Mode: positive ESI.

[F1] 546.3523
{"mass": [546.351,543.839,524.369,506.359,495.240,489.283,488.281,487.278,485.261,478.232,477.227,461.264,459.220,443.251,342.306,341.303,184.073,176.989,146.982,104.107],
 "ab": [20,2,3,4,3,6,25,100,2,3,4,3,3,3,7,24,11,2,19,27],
 "ann": ["","","","","","","","C23H45NaO7P+ loss of C3H9N","","","","","","C21H41NaO6P+","","C21H41O3+","","","C2H5NaO4P+","C5H14NO+"]}
What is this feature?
[M+Na]+ of C26H54NO7P. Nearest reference: LPC 18:0; the fit is partial. Branching and the place of the chain on the backbone are not determined. RT 9.4 min.

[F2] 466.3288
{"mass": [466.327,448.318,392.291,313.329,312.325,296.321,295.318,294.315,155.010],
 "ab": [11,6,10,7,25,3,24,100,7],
 "ann": ["precursor","C23H47NO5P+ loss of H2O","C20H43NO4P+ loss of C3H6O2","","C20H42NO+","","","C20H40N+","C3H8O5P+"]}
Identity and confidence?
C23H49NO6P+; most likely C23H48NO6P as [M+H]+. No structure assigned. Likely class: Glycerophospholipids. RT 9.6 min.
Structure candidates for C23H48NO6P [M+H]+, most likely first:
- CCCCCCCCC=CCCCCCCCCNCCOP(=O)(O)OCC(O)CO (in silico), p=0.09
- other, p=0.91

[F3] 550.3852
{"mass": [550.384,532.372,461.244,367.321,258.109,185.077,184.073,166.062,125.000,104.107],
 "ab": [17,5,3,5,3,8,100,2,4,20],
 "ann": ["precursor","C28H55NO6P+ loss of H2O","","C23H43O3+","","","C5H15NO4P+","","","C5H14NO+"]}
Best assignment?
lysophosphatidylcholine; LPC 20:1; C28H56NO7P; [M+H]+. The chain is known only by its carbons and double bonds. RT 9.6 min.

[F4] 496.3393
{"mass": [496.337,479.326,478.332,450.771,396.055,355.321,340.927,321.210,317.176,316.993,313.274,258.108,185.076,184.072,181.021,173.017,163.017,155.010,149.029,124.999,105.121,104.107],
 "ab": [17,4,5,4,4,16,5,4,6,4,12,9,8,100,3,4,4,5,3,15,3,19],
 "ann": ["precursor","","","","","C22H43O3+","","","","","C19H37O3+","C8H21NO6P+","","C5H15NO4P+","","","","C3H8O5P+","","C2H6O4P+","","C5H14NO+"]}
Which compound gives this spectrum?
Ion formula C24H51NO7P+; adduct and structure open. RT 9.7 min.

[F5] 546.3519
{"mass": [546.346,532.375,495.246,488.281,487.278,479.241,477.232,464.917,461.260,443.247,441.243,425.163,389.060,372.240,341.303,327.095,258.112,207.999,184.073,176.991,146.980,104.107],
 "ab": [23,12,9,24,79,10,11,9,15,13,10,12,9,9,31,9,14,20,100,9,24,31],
 "ann": ["precursor","","","","C23H45NaO7P+ loss of C3H9N","","","","C21H43NaO7P+ loss of C5H11N","","","","","","C21H41O3+","","","","","C3H7NaO5P+","","C5H14NO+"]}
Identity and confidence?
Ion formula C26H54NNaO7P+; adduct and structure open. Likely class: Glycerophospholipids. RT 9.7 min.

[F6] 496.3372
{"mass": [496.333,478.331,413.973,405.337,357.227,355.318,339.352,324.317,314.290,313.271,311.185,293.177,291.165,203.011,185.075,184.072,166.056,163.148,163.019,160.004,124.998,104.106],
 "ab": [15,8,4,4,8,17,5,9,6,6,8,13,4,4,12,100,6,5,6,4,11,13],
 "ann": ["precursor","C24H49NO6P+ loss of H2O","","","","C22H43O3+","","","","C19H37O3+","","","","","","C5H15NO4P+","","C12H19+","","","C2H6O4P+","C5H14NO+"]}
Annotation?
Ion formula C24H51NO7P+; adduct and structure open. RT 9.8 min.

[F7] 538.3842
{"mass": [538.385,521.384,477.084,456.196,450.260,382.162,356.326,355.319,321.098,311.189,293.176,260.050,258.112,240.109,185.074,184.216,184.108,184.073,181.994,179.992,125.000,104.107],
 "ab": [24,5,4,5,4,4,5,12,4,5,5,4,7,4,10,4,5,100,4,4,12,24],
 "ann": ["precursor","","","","","","","C22H43O3+","","","","","","","","","","C5H15NO4P+","","","C2H6O4P+","C5H14NO+"]}
What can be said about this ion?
LPC 19:0, C27H56NO7P, [M+H]+; lysophosphatidylcholine by its class-specific fragments. RT 9.8 min.

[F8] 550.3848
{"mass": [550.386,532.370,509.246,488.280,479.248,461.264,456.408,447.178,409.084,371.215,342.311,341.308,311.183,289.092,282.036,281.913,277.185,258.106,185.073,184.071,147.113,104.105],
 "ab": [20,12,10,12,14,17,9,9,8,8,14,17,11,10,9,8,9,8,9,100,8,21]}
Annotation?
Fragments are those of a lysophosphatidylcholine. Mass fits LPC 20:1, C28H56NO7P, as [M+H]+. Double-bond position and branching are not determined. RT 9.9 min.

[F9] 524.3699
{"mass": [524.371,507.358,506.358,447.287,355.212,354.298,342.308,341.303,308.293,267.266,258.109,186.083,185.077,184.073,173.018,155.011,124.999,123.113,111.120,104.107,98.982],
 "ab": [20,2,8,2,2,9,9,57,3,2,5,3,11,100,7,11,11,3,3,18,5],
 "ann": ["precursor","","C26H53NO6P+ loss of H2O","","","C21H40NO3+","","C21H41O3+","","","C8H21NO6P+","","","C5H15NO4P+","","C3H8O5P+","C2H6O4P+","","","C5H14NO+",""]}
Which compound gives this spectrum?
Level 3: LPC 18:0 | C26H54NO7P | [M+H]+. Branching and the place of the chain on the backbone are not determined. RT 9.9 min.

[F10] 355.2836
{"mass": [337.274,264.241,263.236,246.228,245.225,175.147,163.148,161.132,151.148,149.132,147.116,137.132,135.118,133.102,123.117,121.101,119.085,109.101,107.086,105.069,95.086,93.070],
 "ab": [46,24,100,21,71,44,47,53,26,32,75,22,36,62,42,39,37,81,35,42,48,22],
 "ann": ["C21H37O3+ loss of H2O","","C18H31O+ loss of C3H8O3","","C18H29+","C13H19+","C12H19+","C12H17+","C11H19+","C11H17+","C11H15+","C10H17+","","C10H13+","C9H15+","C9H13+","C9H11+","C8H13+","C8H11+","C8H9+","C7H11+","C7H9+"]}
Which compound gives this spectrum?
C21H39O4+; most likely C21H38O4 as [M+H]+. No structure assigned. RT 10.1 min.

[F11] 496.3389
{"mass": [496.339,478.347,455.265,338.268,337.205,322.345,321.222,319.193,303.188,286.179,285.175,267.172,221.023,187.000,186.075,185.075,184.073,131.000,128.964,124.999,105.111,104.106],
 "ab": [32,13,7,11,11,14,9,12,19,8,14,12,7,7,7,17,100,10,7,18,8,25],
 "ann": ["precursor","","","","","C22H44N+","","","","","","","","C3H8O7P+","C8H12NO4+","","C5H15NO4P+","","","C2H6O4P+","","C5H14NO+"]}
Annotation?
[M+H]+ of LPC 16:0, C24H50NO7P (rule-based lipid annotation). RT 10.3 min.

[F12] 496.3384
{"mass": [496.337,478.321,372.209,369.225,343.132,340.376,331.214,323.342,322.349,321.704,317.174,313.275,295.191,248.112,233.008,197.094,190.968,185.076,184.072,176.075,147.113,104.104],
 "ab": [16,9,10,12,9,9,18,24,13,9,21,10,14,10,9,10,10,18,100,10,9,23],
 "ann": ["precursor","","","","","","","","","","","C22H35N+•","","","","","","","C5H15NO4P+","","",""]}
What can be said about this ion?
Ion formula C24H51NO7P+; adduct and structure open. Likely class: Glycerophospholipids. RT 10.5 min.

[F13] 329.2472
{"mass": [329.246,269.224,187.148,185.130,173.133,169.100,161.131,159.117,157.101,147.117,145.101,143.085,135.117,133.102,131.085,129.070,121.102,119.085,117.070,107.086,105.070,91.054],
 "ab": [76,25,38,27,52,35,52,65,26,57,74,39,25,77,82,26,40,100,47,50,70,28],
 "ann": ["precursor","C20H29+ loss of C2H4O2","C14H19+","","C13H17+","C13H13+","C12H17+","C12H15+","C12H13+","C11H15+","C11H13+","C11H11+","C10H15+","C10H13+","C10H11+","C10H9+","C9H13+","C9H11+","C9H9+","C8H11+","C8H9+","C7H7+"]}
What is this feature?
[M+H]+ of C22H32O2. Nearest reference: FA 22:6; the fit is partial. Double-bond position and branching are not determined. RT 10.8 min.

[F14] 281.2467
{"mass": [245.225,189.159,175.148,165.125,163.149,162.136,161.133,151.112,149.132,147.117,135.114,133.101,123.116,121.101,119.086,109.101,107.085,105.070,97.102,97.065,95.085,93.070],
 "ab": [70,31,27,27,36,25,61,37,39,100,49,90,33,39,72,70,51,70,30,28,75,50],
 "ann": ["C18H29+ loss of 2 H2O","","","","","","","C10H15O+","C11H17+","C11H15+","","C10H13+","C9H15+","C9H13+","C9H11+","C8H13+","C8H11+","C8H9+","C7H13+","C6H9O+","C7H11+","C7H9+"]}
What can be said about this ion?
Ion formula C18H33O2+; adduct and structure open. RT 10.9 min.

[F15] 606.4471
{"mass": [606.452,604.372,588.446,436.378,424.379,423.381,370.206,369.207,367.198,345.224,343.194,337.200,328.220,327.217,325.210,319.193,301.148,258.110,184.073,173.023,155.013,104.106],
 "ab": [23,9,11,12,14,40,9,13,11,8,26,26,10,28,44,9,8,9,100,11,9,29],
 "ann": ["precursor","","","C27H50NO3+","C26H50NO3+","C27H51O3+","","","","","","","","","","","","C8H21NO6P+","C5H15NO4P+","","","C5H14NO+"]}
Best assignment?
Fragments are those of a lysophosphatidylcholine. Mass fits LPC 24:1, C32H64NO7P, as [M+H]+. RT 11.1 min.

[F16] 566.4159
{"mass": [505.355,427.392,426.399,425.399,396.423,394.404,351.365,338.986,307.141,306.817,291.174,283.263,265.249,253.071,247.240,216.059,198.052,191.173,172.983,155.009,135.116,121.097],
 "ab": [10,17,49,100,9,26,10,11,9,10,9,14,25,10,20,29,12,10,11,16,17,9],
 "ann": ["","","","C27H53O3+","","C26H52NO+","","","","","","C18H35O2+","","","C18H31+","","C5H13NO5P+","","","C3H8O5P+","C10H15+",""]}
Which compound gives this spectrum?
[M+H]+ of LPE 24:0, C29H60NO7P (rule-based lipid annotation). RT 11.7 min.

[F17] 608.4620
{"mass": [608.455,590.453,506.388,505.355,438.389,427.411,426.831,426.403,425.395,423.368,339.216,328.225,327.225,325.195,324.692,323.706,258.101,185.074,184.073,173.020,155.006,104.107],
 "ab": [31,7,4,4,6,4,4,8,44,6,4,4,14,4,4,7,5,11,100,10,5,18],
 "ann": ["","C32H65NO6P+ loss of H2O","","","","","","","C27H53O3+","","","","","","","","","","C5H15NO4P+","C3H10O6P+","","C5H14NO+"]}
Annotation?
Fragments are those of a lysophosphatidylcholine. Mass fits LPC 24:0, C32H66NO7P, as [M+H]+. The spectrum gives chain length, not branching or attachment site. RT 11.7 min.

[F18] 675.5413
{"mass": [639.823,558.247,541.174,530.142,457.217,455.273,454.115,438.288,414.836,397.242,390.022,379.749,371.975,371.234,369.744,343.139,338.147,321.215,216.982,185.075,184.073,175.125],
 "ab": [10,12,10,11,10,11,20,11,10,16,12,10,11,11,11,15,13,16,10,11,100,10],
 "ann": ["","","","","","","","","","","","","","","","","","C18H29N2O3+","","","C5H15NO4P+",""]}
What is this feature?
SM 32:1;O2, C37H75N2O6P, [M+H]+; sphingomyelin by its class-specific fragments. Only the total of carbons and double bonds is known. RT 11.9 min.

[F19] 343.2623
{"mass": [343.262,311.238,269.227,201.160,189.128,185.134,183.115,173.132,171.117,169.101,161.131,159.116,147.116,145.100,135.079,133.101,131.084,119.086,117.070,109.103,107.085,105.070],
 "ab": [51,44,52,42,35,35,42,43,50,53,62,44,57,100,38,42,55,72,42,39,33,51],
 "ann": ["precursor","","C20H29+ loss of C3H6O2","","C13H17O+","","C14H15+","C13H17+","C13H15+","C13H13+","C12H17+","C12H15+","C11H15+","C11H13+","C9H11O+","C10H13+","C10H11+","C9H11+","C9H9+","","C8H11+","C8H9+"]}
What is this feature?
Ion formula C23H35O2+; adduct and structure open. RT 12.1 min.

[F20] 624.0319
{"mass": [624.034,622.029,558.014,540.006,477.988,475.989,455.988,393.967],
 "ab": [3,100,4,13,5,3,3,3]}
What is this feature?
Not annotated. RT 12.1 min.

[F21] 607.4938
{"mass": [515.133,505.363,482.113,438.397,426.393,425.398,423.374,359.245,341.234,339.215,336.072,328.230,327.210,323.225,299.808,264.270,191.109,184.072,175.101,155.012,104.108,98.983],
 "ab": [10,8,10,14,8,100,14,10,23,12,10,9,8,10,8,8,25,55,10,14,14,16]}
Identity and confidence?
No confident match or formula. RT 12.1 min.

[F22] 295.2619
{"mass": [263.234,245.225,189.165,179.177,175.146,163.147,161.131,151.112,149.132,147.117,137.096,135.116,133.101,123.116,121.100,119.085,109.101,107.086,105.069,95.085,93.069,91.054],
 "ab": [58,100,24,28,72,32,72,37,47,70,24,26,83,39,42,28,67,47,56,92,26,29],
 "ann": ["","C18H29+ loss of CH6O2","","","","C12H19+","","C10H15O+","C11H17+","C11H15+","C9H13O+","C10H15+","C10H13+","C9H15+","C9H13+","C9H11+","C8H13+","C8H11+","C8H9+","C7H11+","C7H9+","C7H7+"]}
Annotation?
Ion formula C19H35O2+; adduct and structure open. RT 12.3 min.

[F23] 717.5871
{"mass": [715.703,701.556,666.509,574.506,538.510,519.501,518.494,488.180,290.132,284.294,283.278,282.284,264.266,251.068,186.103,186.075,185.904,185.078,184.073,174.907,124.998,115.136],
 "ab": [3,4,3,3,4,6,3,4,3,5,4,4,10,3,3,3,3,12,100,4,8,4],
 "ann": ["","C39H78N2O6P+ loss of CH4","","","","","","","","C18H38NO+","","","C18H34N+","","","","","","C5H15NO4P+","","C4HN2O3+",""]}
Which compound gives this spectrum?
Lipid: SM 35:1;O2 (C40H81N2O6P, [M+H]+). RT 12.9 min.

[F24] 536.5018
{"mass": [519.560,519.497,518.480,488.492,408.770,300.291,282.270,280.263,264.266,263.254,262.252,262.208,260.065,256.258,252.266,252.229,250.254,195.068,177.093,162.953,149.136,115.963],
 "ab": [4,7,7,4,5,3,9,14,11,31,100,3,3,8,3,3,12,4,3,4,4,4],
 "ann": ["","","","","","","","C18H34NO+","C18H34N+","","C18H32N+","","","","","","","","","","",""]}
What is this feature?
C34H66NO3+; most likely C34H65NO3 as [M+H]+. No structure assigned. RT 13.4 min.

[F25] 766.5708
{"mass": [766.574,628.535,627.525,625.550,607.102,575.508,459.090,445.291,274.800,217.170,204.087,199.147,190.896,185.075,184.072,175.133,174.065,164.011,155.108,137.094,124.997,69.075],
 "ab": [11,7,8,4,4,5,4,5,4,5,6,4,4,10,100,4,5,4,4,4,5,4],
 "ann": ["precursor","","","C42H73O3+","","","","","","","","C15H19+","","","C5H15NO4P+","","","","","","",""]}
Annotation?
Lipid: PC O-36:5 (C44H80NO7P, [M+H]+). Sum composition; the individual chains are not resolved. RT 13.6 min.

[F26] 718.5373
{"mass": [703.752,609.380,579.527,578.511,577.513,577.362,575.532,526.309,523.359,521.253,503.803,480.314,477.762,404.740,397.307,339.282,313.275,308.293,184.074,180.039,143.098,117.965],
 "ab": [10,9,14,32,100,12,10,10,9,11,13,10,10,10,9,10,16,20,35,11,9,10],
 "ann": ["","","","C36H68NO4+","","","","","","","","","","","C20H46O5P+","","","C20H38NO+","C12H10NO+","","",""]}
Best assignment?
Ion formula C39H77NO8P+; adduct and structure open. Likely class: Glycerophospholipids. RT 13.6 min.

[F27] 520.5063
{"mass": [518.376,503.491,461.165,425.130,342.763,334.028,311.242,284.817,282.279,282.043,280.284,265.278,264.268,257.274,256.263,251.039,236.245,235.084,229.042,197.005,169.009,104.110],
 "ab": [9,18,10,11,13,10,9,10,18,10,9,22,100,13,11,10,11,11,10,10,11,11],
 "ann": ["","","","","","","","","C18H36NO+","","","","C18H34N+","","C16H34NO+","","","","","","",""]}
What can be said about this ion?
[M+H-H2O]+ of Cer 18:1;O2/16:0, C34H67NO3 (rule-based lipid annotation). Double-bond positions are not determined. RT 13.7 min.

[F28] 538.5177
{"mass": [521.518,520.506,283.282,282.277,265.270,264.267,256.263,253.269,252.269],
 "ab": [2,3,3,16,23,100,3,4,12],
 "ann": ["","","","C18H36NO+","","C18H34N+","","","C17H34N+"]}
Best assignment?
Cer 18:1;O2/16:0, C34H67NO3, [M+H]+; ceramide by its class-specific fragments. RT 13.7 min.

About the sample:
Species: Mus musculus
MS platform: maXis
Study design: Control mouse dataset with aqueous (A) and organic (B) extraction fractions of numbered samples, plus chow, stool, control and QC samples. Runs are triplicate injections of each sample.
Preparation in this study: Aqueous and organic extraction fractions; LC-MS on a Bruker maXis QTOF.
Extract: aqueous
Study: Mouse dataset
Keywords: Mouse
Repository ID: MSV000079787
